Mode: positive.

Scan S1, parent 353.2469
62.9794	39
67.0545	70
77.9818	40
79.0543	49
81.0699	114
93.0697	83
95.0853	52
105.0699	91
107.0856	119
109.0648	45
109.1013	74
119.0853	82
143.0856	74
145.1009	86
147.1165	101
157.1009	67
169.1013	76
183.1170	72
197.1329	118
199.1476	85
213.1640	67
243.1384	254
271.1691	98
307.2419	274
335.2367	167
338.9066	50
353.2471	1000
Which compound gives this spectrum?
Ion formula C24H33O2+; adduct and structure open. Class: Steroids and steroid derivatives. May be an in-source fragment. (p = 0.96). Eluted at 5.8 min.
Peak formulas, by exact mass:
m/z 353.2471 C24H33O2+ (precursor)
m/z 335.2367 C24H31O+
m/z 307.2419 C23H31+
m/z 271.1691 C18H23O2+
m/z 243.1384 C16H19O2+
m/z 213.1640 C16H21+
m/z 199.1476 C15H19+
m/z 197.1329 C15H17+
m/z 183.1170 C14H15+
m/z 169.1013 C13H13+
m/z 157.1009 C12H13+
m/z 147.1165 C11H15+
m/z 145.1009 C11H13+
m/z 143.0856 C11H11+
m/z 119.0853 C9H11+
m/z 109.1013 C8H13+
m/z 109.0648 C7H9O+
m/z 107.0856 C8H11+
m/z 105.0699 C8H9+
m/z 95.0853 C7H11+
m/z 93.0697 C7H9+
m/z 81.0699 C6H9+
m/z 79.0543 C6H7+
m/z 67.0545 C5H7+

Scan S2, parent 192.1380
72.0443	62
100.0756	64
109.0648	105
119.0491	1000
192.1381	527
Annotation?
Ion formula C12H18NO+; adduct and structure open. Class: Benzene and substituted derivatives. (p = 1.00). Eluted at 5.8 min.
Peak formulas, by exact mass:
m/z 192.1381 C12H18NO+ (precursor)
m/z 119.0491 C8H7O+
m/z 109.0648 C7H9O+
m/z 100.0756 C5H10NO+
m/z 72.0443 C3H6NO+

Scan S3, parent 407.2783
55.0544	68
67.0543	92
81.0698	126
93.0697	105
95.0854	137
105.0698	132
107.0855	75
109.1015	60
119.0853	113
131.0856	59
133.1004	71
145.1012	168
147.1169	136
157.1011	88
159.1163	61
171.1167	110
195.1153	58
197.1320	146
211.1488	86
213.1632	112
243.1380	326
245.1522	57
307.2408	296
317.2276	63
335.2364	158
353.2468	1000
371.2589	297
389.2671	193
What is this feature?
Level 3: C24H38O5 | [M+H]+ | 3-alpha-7-beta-12-keto or isomer | CC(CCC(=O)O)C1CCC2C3C(O)CC4CC(O)CCC4(C)C3CC(=O)C12C. Compound class: Lipids and lipid-like molecules / Steroids and steroid derivatives. Eluted at 5.9 min.
Peak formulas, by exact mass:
m/z 389.2671 C24H37O4+
m/z 371.2589 C24H35O3+
m/z 353.2468 C24H33O2+
m/z 335.2364 C24H31O+
m/z 307.2408 C23H31+
m/z 213.1632 C16H21+
m/z 211.1488 C16H19+
m/z 197.1320 C15H17+
m/z 171.1167 C13H15+
m/z 159.1163 C12H15+
m/z 157.1011 C12H13+
m/z 147.1169 C11H15+
m/z 145.1012 C11H13+
m/z 133.1004 C10H13+
m/z 131.0856 C10H11+
m/z 119.0853 C9H11+
m/z 109.1015 C8H13+
m/z 107.0855 C8H11+
m/z 105.0698 C8H9+
m/z 95.0854 C7H11+
m/z 93.0697 C7H9+
m/z 81.0698 C6H9+

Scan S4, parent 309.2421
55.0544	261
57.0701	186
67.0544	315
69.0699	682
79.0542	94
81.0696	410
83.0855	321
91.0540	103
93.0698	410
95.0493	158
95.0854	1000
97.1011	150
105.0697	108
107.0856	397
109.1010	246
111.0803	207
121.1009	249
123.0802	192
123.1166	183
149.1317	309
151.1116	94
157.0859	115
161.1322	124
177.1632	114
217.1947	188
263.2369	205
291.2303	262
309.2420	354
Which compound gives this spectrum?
Ion formula C19H33O3+; adduct and structure open. (p = 1.00). Eluted at 5.9 min.
Peak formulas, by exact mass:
m/z 309.2420 C19H33O3+ (precursor)
m/z 263.2369 C18H31O+
m/z 217.1947 C16H25+
m/z 177.1632 C13H21+
m/z 161.1322 C12H17+
m/z 157.0859 C8H13O3+
m/z 151.1116 C10H15O+
m/z 149.1317 C11H17+
m/z 123.1166 C9H15+
m/z 123.0802 C8H11O+
m/z 121.1009 C9H13+
m/z 111.0803 C7H11O+
m/z 109.1010 C8H13+
m/z 107.0856 C8H11+
m/z 105.0697 C8H9+
m/z 97.1011 C7H13+
m/z 95.0854 C7H11+
m/z 95.0493 C6H7O+
m/z 93.0698 C7H9+
m/z 91.0540 C7H7+
m/z 83.0855 C6H11+
m/z 81.0696 C6H9+
m/z 79.0542 C6H7+
m/z 69.0699 C5H9+
m/z 67.0544 C5H7+
m/z 57.0701 C4H9+
m/z 55.0544 C4H7+

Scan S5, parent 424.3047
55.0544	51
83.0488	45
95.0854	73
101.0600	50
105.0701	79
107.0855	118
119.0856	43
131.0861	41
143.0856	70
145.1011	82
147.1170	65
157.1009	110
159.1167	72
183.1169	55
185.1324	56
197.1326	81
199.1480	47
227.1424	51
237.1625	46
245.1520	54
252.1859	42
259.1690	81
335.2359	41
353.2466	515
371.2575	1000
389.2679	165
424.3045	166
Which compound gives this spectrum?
Level 3: C24H38O5 | [M+NH4]+ | 3-Dehydrocholic acid or isomer | CC(CCC(=O)O)C1CCC2C3C(O)CC4CC(=O)CCC4(C)C3CC(O)C12C. Class: Lipids and lipid-like molecules > Steroids and steroid derivatives. Eluted at 6.0 min.
Peak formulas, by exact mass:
m/z 424.3045 C24H42NO5+ (precursor)
m/z 371.2575 C24H35O3+
m/z 353.2466 C24H33O2+
m/z 335.2359 C24H31O+
m/z 227.1424 C16H19O+
m/z 199.1480 C15H19+
m/z 197.1326 C15H17+
m/z 185.1324 C14H17+
m/z 183.1169 C14H15+
m/z 159.1167 C12H15+
m/z 157.1009 C12H13+
m/z 147.1170 C11H15+
m/z 145.1011 C11H13+
m/z 143.0856 C11H11+
m/z 131.0861 C10H11+
m/z 119.0856 C9H11+
m/z 107.0855 C8H11+
m/z 105.0701 C8H9+
m/z 101.0600 C5H9O2+
m/z 95.0854 C7H11+
m/z 83.0488 C5H7O+
m/z 55.0544 C4H7+

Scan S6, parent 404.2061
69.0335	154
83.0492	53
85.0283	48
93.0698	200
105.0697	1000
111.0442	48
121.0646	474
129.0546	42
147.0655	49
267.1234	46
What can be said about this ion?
Likely formula C22H26O6 ([M+NH4]+, ion C22H30NO6+). (p = 0.98). Eluted at 6.0 min.
Peak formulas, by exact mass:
m/z 147.0655 C6H11O4+
m/z 129.0546 C6H9O3+
m/z 121.0646 C8H9O+
m/z 111.0442 C6H7O2+
m/z 105.0697 C8H9+
m/z 93.0698 C7H9+
m/z 85.0283 C4H5O2+
m/z 83.0492 C5H7O+
m/z 69.0335 C4H5O+
Candidates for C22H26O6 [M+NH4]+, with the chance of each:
Cc1ccc(C2OC3COC(c4ccc(C)cc4)OC3C(C(O)CO)O2)cc1 (0.47)
Cc1ccc(C2OCC(C(O)C(O)C3COC(c4ccc(C)cc4)O3)O2)cc1 (0.09)
Cc1ccccc1C1OC2COC(c3ccccc3C)OC2C(C(O)CO)O1 (0.04)
Cc1ccc(C2OCC(C3OC(c4ccc(C)cc4)OC3C(O)CO)O2)cc1 (0.03)
not listed (0.37)

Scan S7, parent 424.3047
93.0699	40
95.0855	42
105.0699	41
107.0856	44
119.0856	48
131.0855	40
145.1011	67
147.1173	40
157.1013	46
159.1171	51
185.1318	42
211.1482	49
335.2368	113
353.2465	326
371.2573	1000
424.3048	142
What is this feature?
Level 3: C24H38O5 | [M+NH4]+ | 3-Dehydrocholic acid or isomer | C1CC2(C)C(CC1=O)CC(O)C1C2CC(O)C2(C)C(C(C)CCC(=O)O)CCC12. (Lipids and lipid-like molecules / Steroids and steroid derivatives). Eluted at 6.1 min.
Peak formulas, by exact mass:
m/z 424.3048 C24H42NO5+ (precursor)
m/z 371.2573 C24H35O3+
m/z 353.2465 C24H33O2+
m/z 335.2368 C24H31O+
m/z 211.1482 C16H19+
m/z 185.1318 C14H17+
m/z 159.1171 C12H15+
m/z 157.1013 C12H13+
m/z 147.1173 C11H15+
m/z 145.1011 C11H13+
m/z 131.0855 C10H11+
m/z 119.0856 C9H11+
m/z 107.0856 C8H11+
m/z 105.0699 C8H9+
m/z 95.0855 C7H11+
m/z 93.0699 C7H9+

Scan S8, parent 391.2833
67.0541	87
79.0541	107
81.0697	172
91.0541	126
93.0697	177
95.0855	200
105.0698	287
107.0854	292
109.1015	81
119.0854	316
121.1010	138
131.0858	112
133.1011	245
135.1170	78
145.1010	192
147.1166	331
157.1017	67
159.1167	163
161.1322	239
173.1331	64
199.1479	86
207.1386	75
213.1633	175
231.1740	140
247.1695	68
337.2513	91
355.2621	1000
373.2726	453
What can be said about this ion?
Ion formula C24H39O4+; adduct and structure open. Class: Steroids and steroid derivatives. (p = 1.00). Eluted at 6.1 min.
Peak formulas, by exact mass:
m/z 373.2726 C24H37O3+
m/z 355.2621 C24H35O2+
m/z 337.2513 C24H33O+
m/z 247.1695 C16H23O2+
m/z 231.1740 C16H23O+
m/z 213.1633 C16H21+
m/z 207.1386 C13H19O2+
m/z 199.1479 C15H19+
m/z 173.1331 C13H17+
m/z 161.1322 C12H17+
m/z 159.1167 C12H15+
m/z 157.1017 C12H13+
m/z 147.1166 C11H15+
m/z 145.1010 C11H13+
m/z 135.1170 C10H15+
m/z 133.1011 C10H13+
m/z 131.0858 C10H11+
m/z 121.1010 C9H13+
m/z 119.0854 C9H11+
m/z 109.1015 C8H13+
m/z 107.0854 C8H11+
m/z 105.0698 C8H9+
m/z 95.0855 C7H11+
m/z 93.0697 C7H9+
m/z 91.0541 C7H7+
m/z 81.0697 C6H9+
m/z 79.0541 C6H7+
m/z 67.0541 C5H7+

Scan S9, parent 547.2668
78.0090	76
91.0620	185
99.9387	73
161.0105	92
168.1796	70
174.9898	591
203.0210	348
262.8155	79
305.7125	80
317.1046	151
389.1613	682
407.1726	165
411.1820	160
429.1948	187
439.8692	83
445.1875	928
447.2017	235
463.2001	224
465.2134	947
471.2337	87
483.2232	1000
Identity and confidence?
Unassigned. Eluted at 6.1 min.

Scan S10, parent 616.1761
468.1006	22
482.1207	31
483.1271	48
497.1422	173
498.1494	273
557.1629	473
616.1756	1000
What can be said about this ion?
No confident match or formula. Eluted at 6.2 min.

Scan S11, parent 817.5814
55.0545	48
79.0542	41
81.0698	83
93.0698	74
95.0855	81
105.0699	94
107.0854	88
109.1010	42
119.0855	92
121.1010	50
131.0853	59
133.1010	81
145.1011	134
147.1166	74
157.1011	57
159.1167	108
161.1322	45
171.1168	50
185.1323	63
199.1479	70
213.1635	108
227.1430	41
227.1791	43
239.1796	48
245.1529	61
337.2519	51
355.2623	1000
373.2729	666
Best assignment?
Ion formula C48H81O10+; adduct and structure open. Class: Steroids and steroid derivatives. (p = 1.00). Eluted at 6.2 min.
Peak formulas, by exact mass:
m/z 373.2729 C24H37O3+
m/z 355.2623 C24H35O2+
m/z 337.2519 C24H33O+
m/z 245.1529 C16H21O2+
m/z 239.1796 C18H23+
m/z 227.1791 C17H23+
m/z 227.1430 C16H19O+
m/z 213.1635 C16H21+
m/z 199.1479 C15H19+
m/z 185.1323 C14H17+
m/z 171.1168 C13H15+
m/z 161.1322 C12H17+
m/z 159.1167 C12H15+
m/z 157.1011 C12H13+
m/z 147.1166 C11H15+
m/z 145.1011 C11H13+
m/z 133.1010 C10H13+
m/z 131.0853 C10H11+
m/z 121.1010 C9H13+
m/z 119.0855 C9H11+
m/z 109.1010 C8H13+
m/z 107.0854 C8H11+
m/z 105.0699 C8H9+
m/z 95.0855 C7H11+
m/z 93.0698 C7H9+
m/z 81.0698 C6H9+
m/z 79.0542 C6H7+
m/z 55.0545 C4H7+
Candidates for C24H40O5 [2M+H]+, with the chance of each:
cholic acid, CC(CCC(=O)O)C1CCC2C3C(O)CC4CC(O)CCC4(C)C3CC(O)C12C (0.30)
not listed (0.70)

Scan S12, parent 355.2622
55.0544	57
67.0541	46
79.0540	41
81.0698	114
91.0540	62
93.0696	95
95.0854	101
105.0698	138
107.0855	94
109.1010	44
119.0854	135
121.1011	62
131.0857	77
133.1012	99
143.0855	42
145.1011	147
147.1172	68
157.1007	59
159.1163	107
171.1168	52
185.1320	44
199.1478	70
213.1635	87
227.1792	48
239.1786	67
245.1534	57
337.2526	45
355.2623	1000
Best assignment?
Ion formula C24H35O2+; adduct and structure open. Class: Steroids and steroid derivatives. May be an in-source fragment. (p = 1.00). Eluted at 6.2 min.
Peak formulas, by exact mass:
m/z 355.2623 C24H35O2+ (precursor)
m/z 337.2526 C24H33O+
m/z 245.1534 C16H21O2+
m/z 239.1786 C18H23+
m/z 227.1792 C17H23+
m/z 213.1635 C16H21+
m/z 199.1478 C15H19+
m/z 185.1320 C14H17+
m/z 171.1168 C13H15+
m/z 159.1163 C12H15+
m/z 157.1007 C12H13+
m/z 147.1172 C11H15+
m/z 145.1011 C11H13+
m/z 143.0855 C11H11+
m/z 133.1012 C10H13+
m/z 131.0857 C10H11+
m/z 121.1011 C9H13+
m/z 119.0854 C9H11+
m/z 109.1010 C8H13+
m/z 107.0855 C8H11+
m/z 105.0698 C8H9+
m/z 95.0854 C7H11+
m/z 93.0696 C7H9+
m/z 91.0540 C7H7+
m/z 81.0698 C6H9+
m/z 79.0540 C6H7+
m/z 67.0541 C5H7+
m/z 55.0544 C4H7+

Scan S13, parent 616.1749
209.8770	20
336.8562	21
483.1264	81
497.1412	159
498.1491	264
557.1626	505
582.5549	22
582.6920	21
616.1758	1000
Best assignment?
Unknown. Eluted at 6.2 min.

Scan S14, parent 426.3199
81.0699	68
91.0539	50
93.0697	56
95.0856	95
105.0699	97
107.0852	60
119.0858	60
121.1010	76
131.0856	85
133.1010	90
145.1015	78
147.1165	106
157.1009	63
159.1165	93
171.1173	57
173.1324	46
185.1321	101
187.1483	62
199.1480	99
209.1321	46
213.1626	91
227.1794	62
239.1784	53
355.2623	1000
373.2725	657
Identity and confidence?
Neutral formula C24H40O5 ([M+NH4]+); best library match cholic acid, SMILES CC(CCC(=O)O)C1CCC2C3C(O)CC4CC(O)CCC4(C)C3CC(O)C12C. Class: Lipids and lipid-like molecules > Steroids and steroid derivatives. Eluted at 6.2 min.
Peak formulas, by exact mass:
m/z 373.2725 C24H37O3+
m/z 355.2623 C24H35O2+
m/z 227.1794 C17H23+
m/z 213.1626 C16H21+
m/z 209.1321 C16H17+
m/z 199.1480 C15H19+
m/z 187.1483 C14H19+
m/z 185.1321 C14H17+
m/z 173.1324 C13H17+
m/z 171.1173 C13H15+
m/z 159.1165 C12H15+
m/z 157.1009 C12H13+
m/z 147.1165 C11H15+
m/z 145.1015 C11H13+
m/z 133.1010 C10H13+
m/z 131.0856 C10H11+
m/z 121.1010 C9H13+
m/z 119.0858 C9H11+
m/z 107.0852 C8H11+
m/z 105.0699 C8H9+
m/z 95.0856 C7H11+
m/z 93.0697 C7H9+
m/z 91.0539 C7H7+
m/z 81.0699 C6H9+

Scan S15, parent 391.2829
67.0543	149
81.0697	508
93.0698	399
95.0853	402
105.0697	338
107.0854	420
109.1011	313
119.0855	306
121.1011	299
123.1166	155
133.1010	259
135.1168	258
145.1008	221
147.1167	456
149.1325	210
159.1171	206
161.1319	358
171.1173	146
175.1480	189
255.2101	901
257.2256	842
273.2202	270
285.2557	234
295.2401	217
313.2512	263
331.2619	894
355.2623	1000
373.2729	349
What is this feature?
Ion formula C24H39O4+; adduct and structure open. Class: Steroids and steroid derivatives. (p = 1.00). Eluted at 6.3 min.
Peak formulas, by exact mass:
m/z 373.2729 C24H37O3+
m/z 355.2623 C24H35O2+
m/z 331.2619 C22H35O2+
m/z 313.2512 C22H33O+
m/z 273.2202 C19H29O+
m/z 257.2256 C19H29+
m/z 255.2101 C19H27+
m/z 175.1480 C13H19+
m/z 171.1173 C13H15+
m/z 161.1319 C12H17+
m/z 159.1171 C12H15+
m/z 149.1325 C11H17+
m/z 147.1167 C11H15+
m/z 145.1008 C11H13+
m/z 135.1168 C10H15+
m/z 133.1010 C10H13+
m/z 123.1166 C9H15+
m/z 121.1011 C9H13+
m/z 119.0855 C9H11+
m/z 109.1011 C8H13+
m/z 107.0854 C8H11+
m/z 105.0697 C8H9+
m/z 95.0853 C7H11+
m/z 93.0698 C7H9+
m/z 81.0697 C6H9+
m/z 67.0543 C5H7+

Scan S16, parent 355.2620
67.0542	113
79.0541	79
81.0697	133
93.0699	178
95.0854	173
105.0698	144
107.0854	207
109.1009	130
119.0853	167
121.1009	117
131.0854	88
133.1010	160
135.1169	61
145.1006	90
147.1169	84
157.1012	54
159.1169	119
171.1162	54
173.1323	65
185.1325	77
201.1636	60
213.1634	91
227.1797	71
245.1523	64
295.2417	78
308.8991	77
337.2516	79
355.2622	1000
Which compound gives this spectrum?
Ion formula C24H35O2+; adduct and structure open. Class: Steroids and steroid derivatives. May be an in-source fragment. (p = 1.00). Eluted at 6.3 min.
Peak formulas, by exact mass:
m/z 355.2622 C24H35O2+ (precursor)
m/z 337.2516 C24H33O+
m/z 295.2417 C22H31+
m/z 227.1797 C17H23+
m/z 213.1634 C16H21+
m/z 201.1636 C15H21+
m/z 185.1325 C14H17+
m/z 173.1323 C13H17+
m/z 171.1162 C13H15+
m/z 159.1169 C12H15+
m/z 157.1012 C12H13+
m/z 147.1169 C11H15+
m/z 145.1006 C11H13+
m/z 135.1169 C10H15+
m/z 133.1010 C10H13+
m/z 131.0854 C10H11+
m/z 121.1009 C9H13+
m/z 119.0853 C9H11+
m/z 109.1009 C8H13+
m/z 107.0854 C8H11+
m/z 105.0698 C8H9+
m/z 95.0854 C7H11+
m/z 93.0699 C7H9+
m/z 81.0697 C6H9+
m/z 79.0541 C6H7+
m/z 67.0542 C5H7+

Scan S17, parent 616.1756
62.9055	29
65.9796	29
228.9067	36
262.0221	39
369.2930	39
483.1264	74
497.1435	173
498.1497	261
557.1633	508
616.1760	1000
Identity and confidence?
Not annotated. Eluted at 6.3 min.

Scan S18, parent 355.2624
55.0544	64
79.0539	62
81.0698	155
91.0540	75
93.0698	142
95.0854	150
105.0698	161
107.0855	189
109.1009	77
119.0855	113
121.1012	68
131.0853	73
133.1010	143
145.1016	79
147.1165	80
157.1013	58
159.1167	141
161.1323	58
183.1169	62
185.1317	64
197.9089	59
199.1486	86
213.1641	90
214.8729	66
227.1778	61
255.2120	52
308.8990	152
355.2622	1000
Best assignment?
Ion formula C24H35O2+; adduct and structure open. Class: Steroids and steroid derivatives. (p = 1.00). Eluted at 6.3 min.
Peak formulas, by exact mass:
m/z 355.2622 C24H35O2+ (precursor)
m/z 213.1641 C16H21+
m/z 199.1486 C15H19+
m/z 185.1317 C14H17+
m/z 183.1169 C14H15+
m/z 161.1323 C12H17+
m/z 159.1167 C12H15+
m/z 157.1013 C12H13+
m/z 147.1165 C11H15+
m/z 145.1016 C11H13+
m/z 133.1010 C10H13+
m/z 131.0853 C10H11+
m/z 121.1012 C9H13+
m/z 119.0855 C9H11+
m/z 109.1009 C8H13+
m/z 107.0855 C8H11+
m/z 105.0698 C8H9+
m/z 95.0854 C7H11+
m/z 93.0698 C7H9+
m/z 91.0540 C7H7+
m/z 81.0698 C6H9+
m/z 79.0539 C6H7+
m/z 55.0544 C4H7+
Candidates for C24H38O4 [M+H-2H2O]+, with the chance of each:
Apocholic acid, CC(CCC(=O)O)C1CCC2=C3CCC4CC(O)CCC4(C)C3CC(O)C21C (0.33)
CC(CCC(=O)O)C1CCC2C3C(O)CC4CCC=CC4(C)C3CC(O)C12C (0.11)
not listed (0.56)

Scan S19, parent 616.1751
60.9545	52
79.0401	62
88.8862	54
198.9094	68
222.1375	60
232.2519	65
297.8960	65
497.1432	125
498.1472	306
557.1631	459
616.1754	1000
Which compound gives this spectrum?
No annotation. Eluted at 6.4 min.

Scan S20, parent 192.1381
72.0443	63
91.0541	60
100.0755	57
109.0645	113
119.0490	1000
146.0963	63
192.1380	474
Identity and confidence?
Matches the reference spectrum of DEET. Formula C12H17NO, ion [M+H]+, structure CCN(CC)C(=O)c1cccc(C)c1. A positional isomer or stereoisomer could give the same spectrum. Compound class: Benzene and substituted derivatives. Eluted at 6.4 min.
Peak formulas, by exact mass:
m/z 192.1380 C12H18NO+ (precursor)
m/z 119.0490 C8H7O+ (*C(=O)c1cccc(C)c1)
m/z 109.0645 C7H9O+
m/z 100.0755 C5H10NO+ (*C(=O)N(CC)CC)
m/z 91.0541 C7H7+ (*c1cccc(C)c1)
m/z 72.0443 C3H6NO+

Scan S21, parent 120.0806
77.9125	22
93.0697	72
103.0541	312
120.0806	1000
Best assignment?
Ion formula C8H10N+; adduct and structure open. (p = 0.99). Eluted at 6.4 min.
Peak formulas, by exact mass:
m/z 103.0541 C8H7+
m/z 93.0697 C7H9+

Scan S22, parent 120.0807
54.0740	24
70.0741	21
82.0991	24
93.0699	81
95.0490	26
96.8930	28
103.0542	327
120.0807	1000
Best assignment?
Ion formula C8H10N+; adduct and structure open. (p = 1.00). Eluted at 6.5 min.
Peak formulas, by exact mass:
m/z 103.0542 C8H7+
m/z 93.0699 C7H9+

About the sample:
Source: Mus musculus
Instrument: Q Exactive
Study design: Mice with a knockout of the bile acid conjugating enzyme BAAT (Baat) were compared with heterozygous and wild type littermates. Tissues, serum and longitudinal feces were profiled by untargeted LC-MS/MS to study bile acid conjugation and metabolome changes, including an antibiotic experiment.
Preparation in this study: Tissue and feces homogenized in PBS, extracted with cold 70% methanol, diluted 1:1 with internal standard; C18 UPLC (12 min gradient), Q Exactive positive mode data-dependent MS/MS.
Material: liver
Extract: 70% methanol
Title: BAAT knockout mouse metabolome
MassIVE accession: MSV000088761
